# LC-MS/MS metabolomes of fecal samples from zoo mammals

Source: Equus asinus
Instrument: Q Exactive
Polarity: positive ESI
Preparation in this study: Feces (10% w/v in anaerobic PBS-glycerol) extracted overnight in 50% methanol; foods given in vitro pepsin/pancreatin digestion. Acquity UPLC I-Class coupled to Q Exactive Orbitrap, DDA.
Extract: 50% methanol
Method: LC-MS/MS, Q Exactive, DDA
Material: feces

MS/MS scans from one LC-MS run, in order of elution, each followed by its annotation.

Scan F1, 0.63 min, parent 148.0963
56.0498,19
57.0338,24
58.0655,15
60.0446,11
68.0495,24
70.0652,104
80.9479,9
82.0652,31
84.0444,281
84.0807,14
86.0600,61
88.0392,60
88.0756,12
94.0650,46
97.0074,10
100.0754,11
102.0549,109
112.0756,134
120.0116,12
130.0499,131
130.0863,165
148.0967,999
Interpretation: Ion formula C6H14NO3+; adduct and structure open. Estimated probability 1.00.
Peak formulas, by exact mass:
- 56.0498 = C3H6N+ (loss of C3H8O3)
- 57.0338 = C3H5O+ (loss of C3H9NO2)
- 58.0655 = C3H8N+ (loss of C3H6O3)
- 68.0495 = C4H6N+ (loss of C2H8O3)
- 70.0652 = C4H8N+ (loss of C2H6O3)
- 82.0652 = C5H8N+ (loss of CH6O3)
- 84.0444 = C4H6NO+ (loss of C2H8O2)
- 84.0807 = C5H10N+ (loss of CH2O2 + H2O)
- 86.0600 = C4H8NO+ (loss of C2H6O2)
- 88.0392 = C3H6NO2+ (loss of C3H8O)
- 88.0756 = C4H10NO+ (loss of C2H4O2)
- 94.0650 = C6H8N+ (loss of 3 H2O)
- 102.0549 = C4H8NO2+ (loss of C2H6O)
- 112.0756 = C6H10NO+ (loss of 2 H2O)
- 130.0863 = C6H12NO2+ (loss of H2O)
- 148.0967 = C6H14NO3+ precursor

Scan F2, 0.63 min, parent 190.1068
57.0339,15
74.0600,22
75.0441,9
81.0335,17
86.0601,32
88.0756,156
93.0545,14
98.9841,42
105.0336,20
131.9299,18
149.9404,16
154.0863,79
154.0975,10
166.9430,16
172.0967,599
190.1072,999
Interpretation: Ion formula C8H16NO4+; adduct and structure open. Estimated probability 1.00.
Peak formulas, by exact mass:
- 86.0601 = C4H8NO+
- 88.0756 = C4H10NO+
- 154.0863 = C8H12NO2+ (loss of 2 H2O)
- 172.0967 = C8H14NO3+ (loss of H2O)
- 190.1072 = C8H16NO4+ precursor

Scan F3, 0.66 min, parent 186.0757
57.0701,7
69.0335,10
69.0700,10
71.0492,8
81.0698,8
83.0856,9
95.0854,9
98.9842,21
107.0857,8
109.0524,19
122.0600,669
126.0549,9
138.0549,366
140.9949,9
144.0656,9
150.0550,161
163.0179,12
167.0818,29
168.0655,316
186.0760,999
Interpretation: C8H12NO4+; most likely C8H11NO4 as [M+H]+. No structure assigned. Estimated probability 0.78.
Peak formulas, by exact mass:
- 122.0600 = C7H8NO+ (loss of CH2O2 + H2O)
- 138.0549 = C7H8NO2+ (loss of CH4O2)
- 150.0550 = C8H8NO2+ (loss of 2 H2O)
- 168.0655 = C8H10NO3+ (loss of H2O)
- 186.0760 = C8H12NO4+ precursor

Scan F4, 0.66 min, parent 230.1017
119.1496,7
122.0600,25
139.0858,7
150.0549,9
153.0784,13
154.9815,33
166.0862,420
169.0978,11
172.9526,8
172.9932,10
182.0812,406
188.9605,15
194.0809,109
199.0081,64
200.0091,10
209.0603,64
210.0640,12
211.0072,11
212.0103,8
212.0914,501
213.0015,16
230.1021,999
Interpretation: C10H16NO5+; most likely C10H15NO5 as [M+H]+. No structure assigned. Estimated probability 0.96.
Peak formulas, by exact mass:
- 122.0600 = C7H8NO+
- 166.0862 = C9H12NO2+ (loss of CH2O2 + H2O)
- 182.0812 = C9H12NO3+ (loss of CH4O2)
- 194.0809 = C10H12NO3+ (loss of 2 H2O)
- 212.0914 = C10H14NO4+ (loss of H2O)
- 230.1021 = C10H16NO5+ precursor
Ranked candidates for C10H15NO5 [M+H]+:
- 0.10 CC1OC(=O)C2(CO)N(C)C(=O)C(C)C12O
- 0.09 Cc1ncc(CO)c(C(O)C(O)CO)c1O
- 0.81 something else

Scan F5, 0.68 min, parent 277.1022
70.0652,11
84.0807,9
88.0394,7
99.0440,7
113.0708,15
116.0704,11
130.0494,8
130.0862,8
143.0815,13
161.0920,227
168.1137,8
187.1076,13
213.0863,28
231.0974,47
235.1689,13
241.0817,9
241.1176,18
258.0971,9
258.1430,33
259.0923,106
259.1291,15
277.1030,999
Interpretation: C10H17N2O7+; most likely C10H16N2O7 as [M+H]+. No structure assigned. Estimated probability 0.94.
Peak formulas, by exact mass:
- 70.0652 = C4H8N+
- 113.0708 = C5H9N2O+
- 116.0704 = C5H10NO2+
- 143.0815 = C6H11N2O2+
- 161.0920 = C6H13N2O3+
- 187.1076 = C8H15N2O3+ (loss of C2H2O4)
- 213.0863 = C9H13N2O4+ (loss of CH2O2 + H2O)
- 231.0974 = C9H15N2O5+ (loss of CH2O2)
- 259.0923 = C10H15N2O6+ (loss of H2O)
- 277.1030 = C10H17N2O7+ precursor

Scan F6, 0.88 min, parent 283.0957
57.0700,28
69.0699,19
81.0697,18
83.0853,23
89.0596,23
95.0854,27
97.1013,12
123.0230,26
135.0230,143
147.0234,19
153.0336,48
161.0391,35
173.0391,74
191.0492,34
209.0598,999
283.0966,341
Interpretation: Formula only (level 4): ion C17H15O4+; adduct uncertain.
Peak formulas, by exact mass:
- 209.0598 = C14H9O2+ (loss of C3H6O2)
- 283.0966 = C17H15O4+ precursor

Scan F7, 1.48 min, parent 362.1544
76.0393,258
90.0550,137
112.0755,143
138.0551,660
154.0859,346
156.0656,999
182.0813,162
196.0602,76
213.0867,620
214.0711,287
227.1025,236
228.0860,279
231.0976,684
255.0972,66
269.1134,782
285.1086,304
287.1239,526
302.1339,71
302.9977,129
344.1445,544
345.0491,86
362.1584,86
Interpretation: C14H24N3O8+; most likely C14H23N3O8 as [M+H]+. No structure assigned. Class: Carboxylic acids and derivatives. Estimated probability 0.97.
Peak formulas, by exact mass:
- 76.0393 = C2H6NO2+
- 90.0550 = C3H8NO2+
- 112.0755 = C6H10NO+
- 138.0551 = C7H8NO2+
- 154.0859 = C8H12NO2+
- 156.0656 = C7H10NO3+
- 182.0813 = C9H12NO3+
- 196.0602 = C9H10NO4+
- 213.0867 = C9H13N2O4+
- 214.0711 = C9H12NO5+
- 227.1025 = C10H15N2O4+
- 228.0860 = C10H14NO5+
- 231.0976 = C9H15N2O5+
- 255.0972 = C11H15N2O5+
- 269.1134 = C12H17N2O5+ (loss of C2H7NO3)
- 285.1086 = C12H17N2O6+ (loss of C2H7NO2)
- 287.1239 = C12H19N2O6+ (loss of C2H5NO2)
- 302.1339 = C12H20N3O6+ (loss of C2H4O2)
- 344.1445 = C14H22N3O7+ (loss of H2O)
- 362.1584 = C14H24N3O8+ precursor

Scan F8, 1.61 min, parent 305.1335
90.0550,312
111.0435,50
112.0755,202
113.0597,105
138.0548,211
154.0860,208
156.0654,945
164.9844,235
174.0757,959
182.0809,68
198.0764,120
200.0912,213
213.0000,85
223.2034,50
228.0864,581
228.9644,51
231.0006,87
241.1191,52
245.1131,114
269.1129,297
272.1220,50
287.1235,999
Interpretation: C12H21N2O7+; most likely C12H20N2O7 as [M+H]+. No structure assigned. Estimated probability 0.96.
Peak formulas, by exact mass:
- 90.0550 = C3H8NO2+
- 111.0435 = C6H7O2+
- 112.0755 = C6H10NO+
- 113.0597 = C6H9O2+
- 138.0548 = C7H8NO2+
- 154.0860 = C8H12NO2+
- 156.0654 = C7H10NO3+
- 174.0757 = C7H12NO4+
- 182.0809 = C9H12NO3+
- 198.0764 = C9H12NO4+
- 200.0912 = C9H14NO4+
- 228.0864 = C10H14NO5+ (loss of C2H7NO2)
- 241.1191 = C11H17N2O4+ (loss of CH2O2 + H2O)
- 245.1131 = C10H17N2O5+ (loss of C2H4O2)
- 269.1129 = C12H17N2O5+ (loss of 2 H2O)
- 287.1235 = C12H19N2O6+ (loss of H2O)
Ranked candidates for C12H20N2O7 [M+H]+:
- 0.07 dysiherbaine, CNC1C(O)COC2CC(CC(N)C(=O)O)(C(=O)O)OC21
- 0.04 CC(=O)NC(CCC(O)CC(=O)NC(C)C(=O)O)C(=O)O (in silico)
- 0.89 something else

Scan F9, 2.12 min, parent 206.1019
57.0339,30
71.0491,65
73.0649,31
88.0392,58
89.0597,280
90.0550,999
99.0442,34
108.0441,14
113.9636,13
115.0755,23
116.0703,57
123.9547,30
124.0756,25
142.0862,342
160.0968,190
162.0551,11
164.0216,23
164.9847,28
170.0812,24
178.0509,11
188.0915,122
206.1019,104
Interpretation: C8H16NO5+; most likely C8H15NO5 as [M+H]+. No structure assigned. Class: Carboxylic acids and derivatives. Estimated probability 0.99.
Peak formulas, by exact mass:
- 71.0491 = C4H7O+
- 88.0392 = C3H6NO2+
- 89.0597 = C4H9O2+
- 90.0550 = C3H8NO2+
- 116.0703 = C5H10NO2+ (loss of C3H6O3)
- 142.0862 = C7H12NO2+ (loss of CH2O2 + H2O)
- 160.0968 = C7H14NO3+ (loss of CH2O2)
- 188.0915 = C8H14NO4+ (loss of H2O)
- 206.1019 = C8H16NO5+ precursor

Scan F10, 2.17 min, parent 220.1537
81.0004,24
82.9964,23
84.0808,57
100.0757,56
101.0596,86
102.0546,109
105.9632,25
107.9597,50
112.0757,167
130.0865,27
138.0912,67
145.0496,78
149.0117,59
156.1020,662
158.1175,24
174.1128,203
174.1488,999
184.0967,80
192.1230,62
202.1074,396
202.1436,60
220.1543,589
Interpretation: C10H22NO4+; most likely C10H21NO4 as [M+H]+. No structure assigned. Estimated probability 0.97.
Peak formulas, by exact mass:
- 84.0808 = C5H10N+
- 100.0757 = C5H10NO+
- 101.0596 = C5H9O2+
- 102.0546 = C4H8NO2+
- 112.0757 = C6H10NO+
- 138.0912 = C8H12NO+ (loss of C2H10O3)
- 156.1020 = C8H14NO2+ (loss of C2H8O2)
- 174.1128 = C8H16NO3+ (loss of C2H6O)
- 174.1488 = C9H20NO2+ (loss of CH2O2)
- 192.1230 = C8H18NO4+ (loss of C2H4)
- 202.1436 = C10H20NO3+ (loss of H2O)
- 220.1543 = C10H22NO4+ precursor

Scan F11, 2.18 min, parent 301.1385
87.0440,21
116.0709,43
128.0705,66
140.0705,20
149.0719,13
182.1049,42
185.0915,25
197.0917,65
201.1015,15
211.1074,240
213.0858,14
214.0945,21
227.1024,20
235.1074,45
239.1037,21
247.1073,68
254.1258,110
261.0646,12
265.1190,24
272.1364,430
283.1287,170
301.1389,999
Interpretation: C13H21N2O6+; most likely C13H20N2O6 as [M+H]+. No structure assigned. Estimated probability 0.75.
Peak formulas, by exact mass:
- 87.0440 = C4H7O2+
- 116.0709 = C5H10NO2+
- 128.0705 = C6H10NO2+
- 140.0705 = C7H10NO2+
- 185.0915 = C8H13N2O3+
- 197.0917 = C9H13N2O3+
- 211.1074 = C10H15N2O3+ (loss of C3H6O3)
- 227.1024 = C10H15N2O4+ (loss of C3H6O2)
- 235.1074 = C12H15N2O3+ (loss of CH6O3)
- 247.1073 = C13H15N2O3+ (loss of 3 H2O)
- 254.1258 = C12H18N2O4+•
- 265.1190 = C13H17N2O4+ (loss of 2 H2O)
- 272.1364 = C12H20N2O5+•
- 283.1287 = C13H19N2O5+ (loss of H2O)
- 301.1389 = C13H21N2O6+ precursor

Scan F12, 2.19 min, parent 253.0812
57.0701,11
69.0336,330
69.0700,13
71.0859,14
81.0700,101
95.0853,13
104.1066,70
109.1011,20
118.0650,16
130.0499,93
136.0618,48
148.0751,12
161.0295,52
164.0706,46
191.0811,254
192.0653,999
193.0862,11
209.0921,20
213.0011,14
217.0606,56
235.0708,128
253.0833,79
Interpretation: Best ion formula, uncertain: C11H13N2O5+. Estimated probability 0.51.
Peak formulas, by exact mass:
- 69.0336 = C4H5O+
- 81.0700 = C6H9+
- 130.0499 = C5H8NO3+
- 164.0706 = C9H10NO2+ (loss of C2H3NO3)
- 191.0811 = C10H11N2O2+ (loss of CH2O3)
- 192.0653 = C10H10NO3+ (loss of CH3NO2)
- 217.0606 = C11H9N2O3+ (loss of 2 H2O)
- 235.0708 = C11H11N2O4+ (loss of H2O)
- 253.0833 = C11H13N2O5+ precursor

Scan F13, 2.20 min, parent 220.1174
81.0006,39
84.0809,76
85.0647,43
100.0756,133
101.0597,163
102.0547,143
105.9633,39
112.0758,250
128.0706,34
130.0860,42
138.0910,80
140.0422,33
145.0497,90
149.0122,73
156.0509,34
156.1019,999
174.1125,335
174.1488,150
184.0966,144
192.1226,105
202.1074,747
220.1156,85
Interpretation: C9H18NO5+; most likely C9H17NO5 as [M+H]+. No structure assigned. Estimated probability 0.96.
Peak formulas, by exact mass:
- 84.0809 = C5H10N+
- 85.0647 = C5H9O+
- 100.0756 = C5H10NO+
- 101.0597 = C5H9O2+
- 102.0547 = C4H8NO2+
- 112.0758 = C6H10NO+
- 130.0860 = C6H12NO2+ (loss of C3H6O3)
- 138.0910 = C8H12NO+ (loss of CH6O4)
- 145.0497 = C6H9O4+ (loss of C3H9NO)
- 156.1019 = C8H14NO2+ (loss of CH2O2 + H2O)
- 174.1125 = C8H16NO3+ (loss of CH2O2)
- 184.0966 = C9H14NO3+ (loss of 2 H2O)
- 192.1226 = C8H18NO4+ (loss of CO)
- 202.1074 = C9H16NO4+ (loss of H2O)
- 220.1156 = C9H18NO5+ precursor

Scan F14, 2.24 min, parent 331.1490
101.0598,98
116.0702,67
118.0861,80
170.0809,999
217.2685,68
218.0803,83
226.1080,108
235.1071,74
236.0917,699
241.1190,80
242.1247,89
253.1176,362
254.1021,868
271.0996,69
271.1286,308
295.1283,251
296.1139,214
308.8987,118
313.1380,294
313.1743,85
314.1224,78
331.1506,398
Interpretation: C14H23N2O7+; most likely C14H22N2O7 as [M+H]+. No structure assigned. Estimated probability 0.76.
Peak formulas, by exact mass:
- 101.0598 = C5H9O2+
- 116.0702 = C5H10NO2+
- 118.0861 = C5H12NO2+
- 170.0809 = C8H12NO3+
- 218.0803 = C12H12NO3+
- 226.1080 = C11H16NO4+
- 235.1071 = C12H15N2O3+ (loss of C2H8O4)
- 236.0917 = C12H14NO4+ (loss of C2H9NO3)
- 241.1190 = C11H17N2O4+ (loss of C3H6O3)
- 253.1176 = C12H17N2O4+ (loss of C2H6O3)
- 254.1021 = C12H16NO5+ (loss of C2H7NO2)
- 271.1286 = C12H19N2O5+ (loss of C2H4O2)
- 295.1283 = C14H19N2O5+ (loss of 2 H2O)
- 314.1224 = C14H20NO7+ (loss of NH3)
- 331.1506 = C14H23N2O7+ precursor

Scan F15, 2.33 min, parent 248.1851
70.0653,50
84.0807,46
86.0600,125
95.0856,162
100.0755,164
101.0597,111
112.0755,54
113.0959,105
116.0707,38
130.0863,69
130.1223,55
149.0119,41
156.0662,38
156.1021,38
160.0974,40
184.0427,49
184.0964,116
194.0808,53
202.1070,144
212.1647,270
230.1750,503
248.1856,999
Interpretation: C12H26NO4+; most likely C12H25NO4 as [M+H]+. No structure assigned. Estimated probability 0.86.
Peak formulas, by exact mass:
- 70.0653 = C4H8N+
- 84.0807 = C5H10N+
- 86.0600 = C4H8NO+
- 95.0856 = C7H11+
- 100.0755 = C5H10NO+
- 101.0597 = C5H9O2+
- 112.0755 = C6H10NO+
- 113.0959 = C7H13O+
- 116.0707 = C5H10NO2+
- 130.0863 = C6H12NO2+
- 130.1223 = C7H16NO+
- 160.0974 = C7H14NO3+ (loss of C5H12O)
- 212.1647 = C12H22NO2+ (loss of 2 H2O)
- 230.1750 = C12H24NO3+ (loss of H2O)
- 248.1856 = C12H26NO4+ precursor

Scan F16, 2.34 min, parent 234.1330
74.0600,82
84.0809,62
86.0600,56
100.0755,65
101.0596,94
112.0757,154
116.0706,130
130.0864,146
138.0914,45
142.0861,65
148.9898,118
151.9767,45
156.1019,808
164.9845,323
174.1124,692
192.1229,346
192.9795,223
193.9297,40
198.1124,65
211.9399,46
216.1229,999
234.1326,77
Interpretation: C10H20NO5+; most likely C10H19NO5 as [M+H]+. No structure assigned. Estimated probability 0.96.
Peak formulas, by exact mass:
- 74.0600 = C3H8NO+
- 84.0809 = C5H10N+
- 86.0600 = C4H8NO+
- 100.0755 = C5H10NO+
- 101.0596 = C5H9O2+
- 112.0757 = C6H10NO+
- 116.0706 = C5H10NO2+
- 130.0864 = C6H12NO2+
- 138.0914 = C8H12NO+ (loss of C2H8O4)
- 142.0861 = C7H12NO2+ (loss of C3H8O3)
- 156.1019 = C8H14NO2+ (loss of C2H6O3)
- 174.1124 = C8H16NO3+ (loss of C2H4O2)
- 192.1229 = C8H18NO4+ (loss of C2H2O)
- 198.1124 = C10H16NO3+ (loss of 2 H2O)
- 216.1229 = C10H18NO4+ (loss of H2O)
- 234.1326 = C10H20NO5+ precursor

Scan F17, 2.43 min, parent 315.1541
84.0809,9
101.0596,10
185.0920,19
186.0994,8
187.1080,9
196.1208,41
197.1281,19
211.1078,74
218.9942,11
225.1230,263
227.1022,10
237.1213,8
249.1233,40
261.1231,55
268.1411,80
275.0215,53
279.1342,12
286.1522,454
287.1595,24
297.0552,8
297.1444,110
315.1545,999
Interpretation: C14H23N2O6+; most likely C14H22N2O6 as [M+H]+. No structure assigned. Estimated probability 0.91.
Peak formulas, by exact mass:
- 185.0920 = C8H13N2O3+
- 197.1281 = C10H17N2O2+
- 211.1078 = C10H15N2O3+
- 225.1230 = C11H17N2O3+ (loss of C3H6O3)
- 249.1233 = C13H17N2O3+ (loss of CH6O3)
- 261.1231 = C14H17N2O3+ (loss of 3 H2O)
- 268.1411 = C13H20N2O4+•
- 286.1522 = C13H22N2O5+•
- 287.1595 = C13H23N2O5+ (loss of CO)
- 297.1444 = C14H21N2O5+ (loss of H2O)
- 315.1545 = C14H23N2O6+ precursor

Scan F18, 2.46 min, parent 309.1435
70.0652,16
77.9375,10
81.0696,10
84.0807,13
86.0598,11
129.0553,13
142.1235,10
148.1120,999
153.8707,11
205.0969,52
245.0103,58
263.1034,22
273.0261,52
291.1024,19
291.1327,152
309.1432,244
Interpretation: C15H21N2O5+; most likely C15H20N2O5 as [M+H]+. No structure assigned. Class: Carboxylic acids and derivatives. Estimated probability 0.99.
Peak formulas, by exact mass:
- 148.1120 = C10H14N+
- 205.0969 = C11H13N2O2+
- 309.1432 = C15H21N2O5+ precursor
Ranked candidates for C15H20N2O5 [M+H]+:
- 0.30 Iprofenin, CC(C)c1ccc(NC(=O)CN(CC(=O)O)CC(=O)O)cc1
- 0.70 something else

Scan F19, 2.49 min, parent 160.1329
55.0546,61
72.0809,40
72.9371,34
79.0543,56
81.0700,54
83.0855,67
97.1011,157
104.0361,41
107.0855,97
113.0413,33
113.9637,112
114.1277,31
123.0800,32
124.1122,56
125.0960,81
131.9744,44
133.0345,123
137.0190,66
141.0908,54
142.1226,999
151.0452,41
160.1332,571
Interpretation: Ion formula C8H18NO2+; adduct and structure open. Estimated probability 1.00.
Peak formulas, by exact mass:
- 55.0546 = C4H7+
- 72.0809 = C4H10N+ (loss of C4H8O2)
- 79.0543 = C6H7+ (loss of C2H11NO2)
- 81.0700 = C6H9+ (loss of C2H9NO2)
- 83.0855 = C6H11+ (loss of C2H7NO2)
- 97.1011 = C7H13+ (loss of CH5NO2)
- 107.0855 = C8H11+ (loss of 2 H2O + NH3)
- 124.1122 = C8H14N+ (loss of 2 H2O)
- 125.0960 = C8H13O+ (loss of H2O + NH3)
- 142.1226 = C8H16NO+ (loss of H2O)
- 160.1332 = C8H18NO2+ precursor

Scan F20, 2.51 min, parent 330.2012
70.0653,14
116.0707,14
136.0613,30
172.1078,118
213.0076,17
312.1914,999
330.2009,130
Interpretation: Best ion formula, uncertain: C15H28N3O5+. Estimated probability 0.77.
Peak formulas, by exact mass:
- 172.1078 = C7H14N3O2+
- 312.1914 = C15H26N3O4+ (loss of H2O)
- 330.2009 = C15H28N3O5+ precursor
Ranked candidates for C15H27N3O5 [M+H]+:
- 0.27 CC(=CCCC(C(=O)O)C1CN(CC(O)CCO)C(=N)N1)CO
- 0.73 something else

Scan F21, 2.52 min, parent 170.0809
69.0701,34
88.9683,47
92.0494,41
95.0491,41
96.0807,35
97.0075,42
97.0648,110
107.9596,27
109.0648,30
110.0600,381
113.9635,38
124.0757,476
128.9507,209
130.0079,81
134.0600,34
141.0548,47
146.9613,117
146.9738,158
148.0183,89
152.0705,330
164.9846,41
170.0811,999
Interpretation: Ion formula C8H12NO3+; adduct and structure open. Estimated probability 0.98.
Peak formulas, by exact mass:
- 69.0701 = C5H9+
- 92.0494 = C6H6N+ (loss of C2H6O3)
- 95.0491 = C6H7O+ (loss of C2H5NO2)
- 96.0807 = C6H10N+ (loss of C2H2O3)
- 97.0648 = C6H9O+ (loss of C2H3NO2)
- 109.0648 = C7H9O+ (loss of CH3NO2)
- 110.0600 = C6H8NO+ (loss of C2H4O2)
- 124.0757 = C7H10NO+ (loss of CH2O2)
- 134.0600 = C8H8NO+ (loss of 2 H2O)
- 141.0548 = C7H9O3+ (loss of CH3N)
- 152.0705 = C8H10NO2+ (loss of H2O)
- 170.0811 = C8H12NO3+ precursor

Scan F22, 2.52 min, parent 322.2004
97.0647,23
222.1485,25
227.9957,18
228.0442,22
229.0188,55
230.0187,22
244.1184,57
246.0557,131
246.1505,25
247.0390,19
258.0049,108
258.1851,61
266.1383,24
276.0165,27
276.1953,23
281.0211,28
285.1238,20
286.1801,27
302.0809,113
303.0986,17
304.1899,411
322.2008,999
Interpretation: Ion formula C18H28NO4+; adduct and structure open. Estimated probability 0.96.
Peak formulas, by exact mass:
- 97.0647 = C6H9O+
- 222.1485 = C13H20NO2+
- 258.1851 = C17H24NO+ (loss of CH2O2 + H2O)
- 266.1383 = C14H20NO4+ (loss of C4H8)
- 276.1953 = C17H26NO2+ (loss of CH2O2)
- 286.1801 = C18H24NO2+ (loss of 2 H2O)
- 304.1899 = C18H26NO3+ (loss of H2O)
- 322.2008 = C18H28NO4+ precursor

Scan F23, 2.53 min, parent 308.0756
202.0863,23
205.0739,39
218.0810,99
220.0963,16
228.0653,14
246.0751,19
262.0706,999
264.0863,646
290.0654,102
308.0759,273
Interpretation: C14H14NO7+; most likely C14H13NO7 as [M+H]+. No structure assigned. Estimated probability 0.89.
Peak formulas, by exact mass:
- 218.0810 = C12H12NO3+ (loss of C2H2O4)
- 262.0706 = C13H12NO5+ (loss of CH2O2)
- 264.0863 = C13H14NO5+ (loss of CO2)
- 290.0654 = C14H12NO6+ (loss of H2O)
- 308.0759 = C14H14NO7+ precursor
Ranked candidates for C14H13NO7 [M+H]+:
- 0.10 CCC1(O)C(=O)OCc2c1cc1n(c2=O)CC(C(=O)O)=C1O
- 0.90 something else

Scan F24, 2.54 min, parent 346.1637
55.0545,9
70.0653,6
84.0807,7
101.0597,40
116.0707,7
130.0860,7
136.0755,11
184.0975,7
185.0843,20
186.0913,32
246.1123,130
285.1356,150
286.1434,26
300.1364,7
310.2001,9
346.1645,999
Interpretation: The ion is best explained as C19H24NO5+.
Peak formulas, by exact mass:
- 55.0545 = C4H7+
- 84.0807 = C5H10N+
- 101.0597 = C5H9O2+
- 116.0707 = C5H10NO2+
- 130.0860 = C6H12NO2+
- 136.0755 = C8H10NO+
- 184.0975 = C9H14NO3+
- 185.0843 = C12H11NO+•
- 186.0913 = C12H12NO+
- 246.1123 = C14H16NO3+
- 285.1356 = C17H19NO3+•
- 286.1434 = C17H20NO3+ (loss of C2H4O2)
- 346.1645 = C19H24NO5+ precursor

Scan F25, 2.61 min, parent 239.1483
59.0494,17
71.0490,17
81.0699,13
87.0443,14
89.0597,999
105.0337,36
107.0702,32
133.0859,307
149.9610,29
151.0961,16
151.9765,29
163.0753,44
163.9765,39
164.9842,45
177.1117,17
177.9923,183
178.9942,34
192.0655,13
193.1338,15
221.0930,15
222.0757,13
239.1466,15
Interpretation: Ion formula C10H23O6+; adduct and structure open. Possibly formed in the source. Estimated probability 1.00.
Peak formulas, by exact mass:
- 89.0597 = C4H9O2+
- 133.0859 = C6H13O3+
- 239.1466 = C10H23O6+ precursor
